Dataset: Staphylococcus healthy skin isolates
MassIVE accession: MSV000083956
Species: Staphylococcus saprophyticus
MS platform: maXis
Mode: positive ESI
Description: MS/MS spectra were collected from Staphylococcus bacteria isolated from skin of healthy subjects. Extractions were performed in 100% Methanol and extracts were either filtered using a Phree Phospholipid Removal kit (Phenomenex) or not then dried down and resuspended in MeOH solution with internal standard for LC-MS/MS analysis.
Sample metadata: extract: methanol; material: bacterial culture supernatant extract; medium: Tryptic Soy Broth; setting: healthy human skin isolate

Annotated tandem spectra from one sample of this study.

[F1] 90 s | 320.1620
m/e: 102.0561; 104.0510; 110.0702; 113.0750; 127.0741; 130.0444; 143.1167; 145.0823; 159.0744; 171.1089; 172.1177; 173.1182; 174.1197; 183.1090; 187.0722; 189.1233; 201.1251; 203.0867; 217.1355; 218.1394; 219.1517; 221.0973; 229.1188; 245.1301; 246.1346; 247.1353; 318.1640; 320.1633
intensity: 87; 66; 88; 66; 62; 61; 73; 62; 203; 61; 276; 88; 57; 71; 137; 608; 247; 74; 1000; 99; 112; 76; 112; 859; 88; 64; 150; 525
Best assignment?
C13H26N3O4S+; most likely C13H25N3O4S as [M+H]+. No structure assigned. Class: Carboxylic acids and derivatives. Confidence 0.95.
Fragment ions: 102.0561 C4H8NO2+; 110.0702 C5H8N3+; 127.0741 C7H11O2+ (C6H15N3O2S lost); 143.1167 C7H15N2O+ (C6H11NO3S lost); 159.0744 C6H11N2O3+ (C7H15NOS lost); 187.0722 C7H11N2O4+ (C6H15NS lost); 189.1233 C8H17N2O3+ (C5H9NOS lost); 203.0867 C8H15N2O2S+ (C5H11NO2 lost); 219.1517 C10H23N2OS+ (C3H3NO3 lost); 229.1188 C10H17N2O4+ (C3H9NS lost); 245.1301 C11H21N2O2S+ (C2H5NO2 lost); 320.1633 C13H26N3O4S+ precursor
Chance of each structure for C13H25N3O4S [M+H]+: Met-Leu-Gly, CSCCC(N)C(=O)NC(CC(C)C)C(=O)NCC(=O)O (12%); Met-Ile-Gly, CCC(C)C(NC(=O)C(N)CCSC)C(=O)NCC(=O)O (11%); not listed (77%)

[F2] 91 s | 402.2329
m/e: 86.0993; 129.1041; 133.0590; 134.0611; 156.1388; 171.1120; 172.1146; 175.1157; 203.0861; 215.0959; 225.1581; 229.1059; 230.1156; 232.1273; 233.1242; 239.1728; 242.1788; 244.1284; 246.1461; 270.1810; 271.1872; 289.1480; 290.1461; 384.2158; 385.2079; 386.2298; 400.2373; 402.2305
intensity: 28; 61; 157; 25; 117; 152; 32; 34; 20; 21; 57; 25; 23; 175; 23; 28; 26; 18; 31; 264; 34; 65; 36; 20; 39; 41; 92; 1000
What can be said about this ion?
C17H32N5O6+; most likely C17H31N5O6 as [M+H]+. No structure assigned. Confidence 0.95.
Fragment ions: 156.1388 C9H18NO+; 171.1120 C8H15N2O2+; 215.0959 C4H15N4O6+ (C13H17N lost); 229.1059 C11H17O5+ (C6H15N5O lost); 232.1273 C9H18N3O4+ (C8H14N2O2 lost); 233.1242 C8H17N4O4+ (C9H15NO2 lost); 244.1284 C10H18N3O4+ (C7H14N2O2 lost); 270.1810 C13H24N3O3+ (C4H8N2O3 lost); 289.1480 C11H21N4O5+ (C6H11NO lost); 385.2079 C17H29N4O6+ (NH3 lost); 402.2305 C17H32N5O6+ precursor

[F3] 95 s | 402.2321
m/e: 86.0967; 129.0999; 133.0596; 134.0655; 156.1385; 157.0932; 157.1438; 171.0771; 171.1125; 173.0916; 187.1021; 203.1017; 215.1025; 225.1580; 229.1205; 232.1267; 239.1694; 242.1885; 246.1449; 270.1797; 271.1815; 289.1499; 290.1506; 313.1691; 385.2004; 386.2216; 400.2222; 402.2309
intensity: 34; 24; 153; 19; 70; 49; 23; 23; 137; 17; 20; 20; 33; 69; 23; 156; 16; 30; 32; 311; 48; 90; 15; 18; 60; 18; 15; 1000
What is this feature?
C17H32N5O6+; most likely C17H31N5O6 as [M+H]+. No structure assigned. Class: Polypeptides. Confidence 0.94.
Fragment ions: 86.0967 C5H12N+; 133.0596 C4H9N2O3+; 156.1385 C9H18NO+; 171.0771 C7H11N2O3+; 171.1125 C8H15N2O2+; 173.0916 C7H13N2O3+; 203.1017 C8H15N2O4+ (C9H17N3O2 lost); 215.1025 C9H15N2O4+ (C8H17N3O2 lost); 232.1267 C9H18N3O4+ (C8H14N2O2 lost); 239.1694 C8H23N4O4+ (C9H9NO2 lost); 242.1885 C12H24N3O2+ (C5H8N2O4 lost); 246.1449 C10H20N3O4+ (C7H12N2O2 lost); 289.1499 C11H21N4O5+ (C6H11NO lost); 313.1691 C17H21N4O2+ (H11NO4 lost); 402.2309 C17H32N5O6+ precursor
Chance of each structure for C17H31N5O6 [M+H]+: CCC(C)C(N)C(=O)NCC(=O)NC(C(=O)NC(CC(N)=O)C(=O)O)C(C)C (in silico) (7%); CC(C)CC(N)C(=O)NCC(=O)NC(C(=O)NC(CC(N)=O)C(=O)O)C(C)C (in silico) (5%); not listed (88%)

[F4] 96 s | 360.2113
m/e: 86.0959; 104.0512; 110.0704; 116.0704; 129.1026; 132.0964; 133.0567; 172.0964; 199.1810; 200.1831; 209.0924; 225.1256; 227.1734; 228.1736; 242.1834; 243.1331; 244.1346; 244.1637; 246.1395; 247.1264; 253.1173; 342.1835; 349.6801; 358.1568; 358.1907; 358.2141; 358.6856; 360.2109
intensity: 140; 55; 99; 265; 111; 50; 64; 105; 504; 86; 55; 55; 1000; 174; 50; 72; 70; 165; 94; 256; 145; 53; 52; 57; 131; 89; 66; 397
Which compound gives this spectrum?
C16H30N3O6+; most likely C16H29N3O6 as [M+H]+. No structure assigned. Confidence 0.93.
Fragment ions: 86.0959 C5H12N+; 104.0512 C7H6N+; 110.0704 C5H8N3+; 116.0704 C5H10NO2+; 129.1026 C6H13N2O+; 172.0964 C8H14NO3+ (C8H16N2O3 lost); 199.1810 C11H23N2O+ (C5H7NO5 lost); 227.1734 C12H23N2O2+ (C4H7NO4 lost); 242.1834 C12H24N3O2+ (C4H6O4 lost); 243.1331 C11H19N2O4+ (C5H11NO2 lost); 244.1346 C15H18NO2+ (CH12N2O4 lost); 244.1637 C11H22N3O3+ (C5H8O3 lost); 247.1264 C10H19N2O5+ (C6H11NO lost); 360.2109 C16H30N3O6+ precursor
Chance of each structure for C16H29N3O6 [M+H]+: Leu-Leu-Asp, CC(C)CC(N)C(=O)NC(CC(C)C)C(=O)NC(CC(=O)O)C(=O)O (11%); Ile-Ile-Asp, CCC(C)C(N)C(=O)NC(C(=O)NC(CC(=O)O)C(=O)O)C(C)CC (10%); Leu-Ile-Asp, CCC(C)C(NC(=O)C(N)CC(C)C)C(=O)NC(CC(=O)O)C(=O)O (10%); Ile-Leu-Asp, CCC(C)C(N)C(=O)NC(CC(C)C)C(=O)NC(CC(=O)O)C(=O)O (10%); not listed (59%)

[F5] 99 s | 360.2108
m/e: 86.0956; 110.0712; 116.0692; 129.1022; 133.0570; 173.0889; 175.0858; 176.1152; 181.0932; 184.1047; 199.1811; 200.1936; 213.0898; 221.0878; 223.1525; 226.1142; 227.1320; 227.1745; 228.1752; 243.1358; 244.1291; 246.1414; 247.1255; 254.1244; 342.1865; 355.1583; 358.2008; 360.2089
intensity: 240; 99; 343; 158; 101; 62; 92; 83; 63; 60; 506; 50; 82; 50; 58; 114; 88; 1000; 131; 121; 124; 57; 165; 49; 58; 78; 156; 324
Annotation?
C16H30N3O6+; most likely C16H29N3O6 as [M+H]+. No structure assigned. Confidence 0.94.
Fragment ions: 86.0956 C5H12N+; 110.0712 C5H8N3+; 116.0692 C5H10NO2+; 129.1022 C6H13N2O+; 175.0858 C10H11N2O+ (C6H19NO5 lost); 199.1811 C11H23N2O+ (C5H7NO5 lost); 213.0898 C14H13O2+ (C2H17N3O4 lost); 223.1525 C10H23O5+ (C6H7N3O lost); 227.1745 C12H23N2O2+ (C4H7NO4 lost); 244.1291 C10H18N3O4+ (C6H12O2 lost); 247.1255 C10H19N2O5+ (C6H11NO lost); 360.2089 C16H30N3O6+ precursor
Chance of each structure for C16H29N3O6 [M+H]+: Leu-Leu-Asp, CC(C)CC(N)C(=O)NC(CC(C)C)C(=O)NC(CC(=O)O)C(=O)O (11%); Ile-Ile-Asp, CCC(C)C(N)C(=O)NC(C(=O)NC(CC(=O)O)C(=O)O)C(C)CC (10%); Leu-Ile-Asp, CCC(C)C(NC(=O)C(N)CC(C)C)C(=O)NC(CC(=O)O)C(=O)O (10%); Ile-Leu-Asp, CCC(C)C(N)C(=O)NC(CC(C)C)C(=O)NC(CC(=O)O)C(=O)O (10%); not listed (59%)

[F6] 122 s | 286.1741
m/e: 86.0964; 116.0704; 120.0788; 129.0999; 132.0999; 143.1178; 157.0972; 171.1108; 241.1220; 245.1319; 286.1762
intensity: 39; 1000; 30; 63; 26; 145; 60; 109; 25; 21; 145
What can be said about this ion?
C13H24N3O4+; most likely C13H23N3O4 as [M+H]+. No structure assigned. Confidence 0.92.
Fragment ions: 116.0704 C5H10NO2+ (C8H14N2O2 lost); 143.1178 C7H15N2O+ (C6H9NO3 lost); 157.0972 C7H13N2O2+ (C6H11NO2 lost); 171.1108 C8H15N2O2+ (C5H9NO2 lost); 286.1762 C13H24N3O4+ precursor
Chance of each structure for C13H23N3O4 [M+H]+: Ala-Val-Pro, CC(N)C(=O)NC(C(=O)N1CCCC1C(=O)O)C(C)C (5%); CC(C)CC(N)C(=O)NCC(=O)N1CCCC1C(=O)O (5%); Gly-Leu-Pro, CC(C)CC(NC(=O)CN)C(=O)N1CCCC1C(=O)O (4%); not listed (86%)

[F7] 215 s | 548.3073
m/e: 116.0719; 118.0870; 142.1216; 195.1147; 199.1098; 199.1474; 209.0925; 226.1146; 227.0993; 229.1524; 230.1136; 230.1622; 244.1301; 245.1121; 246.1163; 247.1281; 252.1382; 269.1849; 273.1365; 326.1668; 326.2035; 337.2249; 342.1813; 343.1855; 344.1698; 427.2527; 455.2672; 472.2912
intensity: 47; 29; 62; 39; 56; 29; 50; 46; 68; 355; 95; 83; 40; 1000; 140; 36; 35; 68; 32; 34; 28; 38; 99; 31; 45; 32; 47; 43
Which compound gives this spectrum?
No confident match or formula.

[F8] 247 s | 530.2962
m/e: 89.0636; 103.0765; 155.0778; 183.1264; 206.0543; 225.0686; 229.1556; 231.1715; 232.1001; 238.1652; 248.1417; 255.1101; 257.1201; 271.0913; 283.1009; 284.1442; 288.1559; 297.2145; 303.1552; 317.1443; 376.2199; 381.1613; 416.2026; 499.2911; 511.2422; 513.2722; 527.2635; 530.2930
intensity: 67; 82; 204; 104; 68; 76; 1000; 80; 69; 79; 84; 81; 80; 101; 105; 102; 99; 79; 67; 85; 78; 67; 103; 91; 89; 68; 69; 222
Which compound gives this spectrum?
Formula only (level 4): C22H39N7O8, [M+H]+.
Fragment ions: 103.0765 C5H11O2+; 381.1613 C18H25N2O7+ (C4H15N5O lost); 513.2722 C22H37N6O8+ (NH3 lost); 530.2930 C22H40N7O8+ precursor

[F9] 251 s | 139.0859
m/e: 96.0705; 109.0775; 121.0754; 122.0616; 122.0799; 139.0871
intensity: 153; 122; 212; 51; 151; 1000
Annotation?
C7H11N2O+; most likely C7H10N2O as [M+H]+. No structure assigned. Confidence 0.93.
Fragment ions: 109.0775 C6H9N2+ (CH2O lost); 121.0754 C7H9N2+ (H2O lost); 122.0616 C7H8NO+ (NH3 lost); 139.0871 C7H11N2O+ precursor
Chance of each structure for C7H10N2O [M+H]+: (2-amino-6-methyl-4-pyridinyl)methanol, Cc1cc(CO)cc(N)n1 (in silico) (7%); (2-amino-3-methyl-4-pyridinyl)methanol, Cc1c(CO)ccnc1N (5%); [1-(1H-imidazol-2-yl)cyclopropyl]methanol, OCC1(c2ncc[nH]2)CC1 (4%); not listed (84%)

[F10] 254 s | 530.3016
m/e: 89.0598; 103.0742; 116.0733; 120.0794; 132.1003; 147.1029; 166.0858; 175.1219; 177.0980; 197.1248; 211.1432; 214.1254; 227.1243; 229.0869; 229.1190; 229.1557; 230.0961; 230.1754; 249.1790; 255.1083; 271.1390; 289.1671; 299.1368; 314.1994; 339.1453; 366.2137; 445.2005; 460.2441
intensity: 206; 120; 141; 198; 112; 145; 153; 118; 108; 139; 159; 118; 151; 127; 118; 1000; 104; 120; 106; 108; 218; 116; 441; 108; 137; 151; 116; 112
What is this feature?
No annotation.

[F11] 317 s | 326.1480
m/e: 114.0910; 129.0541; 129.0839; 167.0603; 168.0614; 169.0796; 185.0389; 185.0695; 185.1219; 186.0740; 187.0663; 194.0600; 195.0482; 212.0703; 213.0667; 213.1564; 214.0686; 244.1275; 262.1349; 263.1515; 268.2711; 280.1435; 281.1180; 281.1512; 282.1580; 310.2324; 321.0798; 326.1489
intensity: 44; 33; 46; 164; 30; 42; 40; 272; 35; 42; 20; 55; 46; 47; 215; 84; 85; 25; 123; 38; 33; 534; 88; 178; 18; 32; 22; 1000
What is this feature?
C18H20N3O3+; most likely C18H19N3O3 as [M+H]+. No structure assigned. Confidence 0.94.
Fragment ions: 114.0910 C6H12NO+; 129.0541 C6H9O3+ (C12H11N3 lost); 167.0603 C11H7N2+ (C7H13NO3 lost); 185.0695 C11H9N2O+ (C7H11NO2 lost); 194.0600 C13H8NO+ (C5H12N2O2 lost); 212.0703 C13H10NO2+ (C5H10N2O lost); 213.0667 C12H9N2O2+ (C6H11NO lost); 262.1349 C17H16N3+ (CH2O2 + H2O lost); 280.1435 C17H18N3O+ (CH2O2 lost); 326.1489 C18H20N3O3+ precursor
Chance of each structure for C18H19N3O3 [M+H]+: CC(C)CC(NC(=O)c1cc2c(cn1)[nH]c1ccccc12)C(=O)O (51%); CCC(C)C(NC(=O)c1cc2c(cn1)[nH]c1ccccc12)C(=O)O (7%); not listed (42%)

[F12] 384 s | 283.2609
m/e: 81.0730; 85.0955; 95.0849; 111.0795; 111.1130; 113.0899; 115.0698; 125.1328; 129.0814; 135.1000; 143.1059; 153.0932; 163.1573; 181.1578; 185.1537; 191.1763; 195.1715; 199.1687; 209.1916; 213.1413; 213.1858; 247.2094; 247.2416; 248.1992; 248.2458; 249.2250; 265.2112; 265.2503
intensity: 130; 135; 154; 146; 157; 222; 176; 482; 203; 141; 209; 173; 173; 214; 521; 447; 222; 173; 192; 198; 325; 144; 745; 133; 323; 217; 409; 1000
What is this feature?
Ion formula C18H35O2+; adduct and structure open. Confidence 0.93.
Fragment ions: 95.0849 C7H11+ (C11H24O2 lost); 111.0795 C7H11O+ (C11H24O lost); 125.1328 C9H17+ (C9H18O2 lost); 143.1059 C8H15O2+ (C10H20 lost); 181.1578 C12H21O+ (C6H14O lost); 185.1537 C11H21O2+ (C7H14 lost); 199.1687 C12H23O2+ (C6H12 lost); 209.1916 C14H25O+ (C4H10O lost); 213.1858 C13H25O2+ (C5H10 lost); 247.2416 C18H31+ (2 H2O lost); 265.2503 C18H33O+ (H2O lost)
